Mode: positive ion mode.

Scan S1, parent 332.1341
70.066 (3), 72.081 (3), 85.028 (2), 108.044 (7, C6H6NO+), 114.055 (2), 125.047 (3), 140.071 (4), 167.058 (3), 168.066 (34, C8H10NO3+), 169.074 (19, C8H11NO3+•), 170.081 (24, C8H12NO3+), 180.066 (3), 182.081 (26, C9H12NO3+), 194.082 (3), 196.097 (4, C10H14NO3+), 222.076 (3), 224.092 (14, C11H14NO4+), 296.114 (21, C14H18NO6+ (2 H2O lost)), 314.124 (100, C14H20NO7+ (H2O lost)), 332.134 (6, C14H22NO8+ (precursor))
Result: C14H22NO8+; most likely C14H21NO8 as [M+H]+. No structure assigned. (p = 0.99). Elutes at 0.4 min.

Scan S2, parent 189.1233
56.965 (7), 59.050 (7, C3H7O+), 61.040 (6), 70.065 (4), 84.081 (3), 84.899 (4), 86.097 (100, C5H12N+), 97.065 (5, C6H9O+ (C2H8N2O2 lost)), 105.070 (6), 111.080 (4), 128.107 (17, C7H14NO+ (CH3NO2 lost)), 129.091 (6, C7H13O2+ (CH4N2O lost)), 131.002 (5), 132.102 (61, C6H14NO2+ (C2H3NO lost)), 139.086 (24, C7H11N2O+ (CH6O2 lost)), 143.118 (39, C7H15N2O+ (CH2O2 lost)), 148.039 (4), 149.012 (4), 161.060 (5), 161.097 (4), 162.055 (5), 189.124 (16, C8H17N2O3+ (precursor))
Result: C8H17N2O3+; most likely C8H16N2O3 as [M+H]+. No structure assigned. Likely class: Carboxylic acids and derivatives. (p = 0.92). Elutes at 0.6 min.
Chance of each structure for C8H16N2O3 [M+H]+: Gly-Ile, CCC(C)C(NC(=O)CN)C(=O)O 15% | Gly-Leu, CC(C)CC(NC(=O)CN)C(=O)O 12% | something else 73%

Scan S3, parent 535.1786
297.185 (7, C20H25O2+), 357.037 (8), 373.126 (71, C18H22NaO7+), 397.027 (7), 399.108 (7, C21H19O8+), 455.724 (8), 535.181 (100, C24H32NaO12+ (precursor))
Result: Composition C24H32NaO12+; not identified further. (p = 0.90). Elutes at 1.5 min.

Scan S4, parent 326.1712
71.086 (5, C5H11+), 95.060 (4), 110.071 (11, C5H8N3+), 121.980 (2), 253.155 (5, C13H21N2O3+ (C2H3NO2 lost)), 262.155 (6, C14H20N3O2+ (CH2O2 + H2O lost)), 265.155 (6, C14H21N2O3+ (CH3NO2 lost)), 280.166 (100, C14H22N3O3+ (CH2O2 lost)), 281.149 (3), 295.120 (3), 326.171 (93, C15H24N3O5+ (precursor))
Result: C15H24N3O5+; most likely C15H23N3O5 as [M+H]+. No structure assigned. (p = 0.92). Elutes at 1.6 min.
Chance of each structure for C15H23N3O5 [M+H]+: O=C(O)CCCCCCCC(=O)NC(Cc1cnc[nH]1)C(=O)O (in silico) 15% | something else 85%

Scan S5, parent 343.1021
51.070 (4), 69.034 (12, C4H5O+), 81.034 (9, C5H5O+), 85.029 (10, C4H5O2+), 97.028 (29, C5H5O2+), 109.029 (8, C6H5O2+), 127.039 (9, C6H7O3+), 155.070 (7, C8H11O3+), 181.050 (100, C9H9O4+), 233.072 (7), 325.093 (7, C15H17O8+ (H2O lost))
Result: Composition C15H19O9+; not identified further. Likely class: Tannins. (p = 1.00). Elutes at 1.7 min.

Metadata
Sample origin: Homo sapiens
MS platform: Q Exactive
Sample: clinical group: Staphylococcus aureus device infection; time: day 25; method: C18 reverse phase, positive ESI, Q Exactive; treatment: bacteriophage therapy with antibiotics; material: skin swab; extract: ethanol-water (1:1)
Project: Bacteriophage
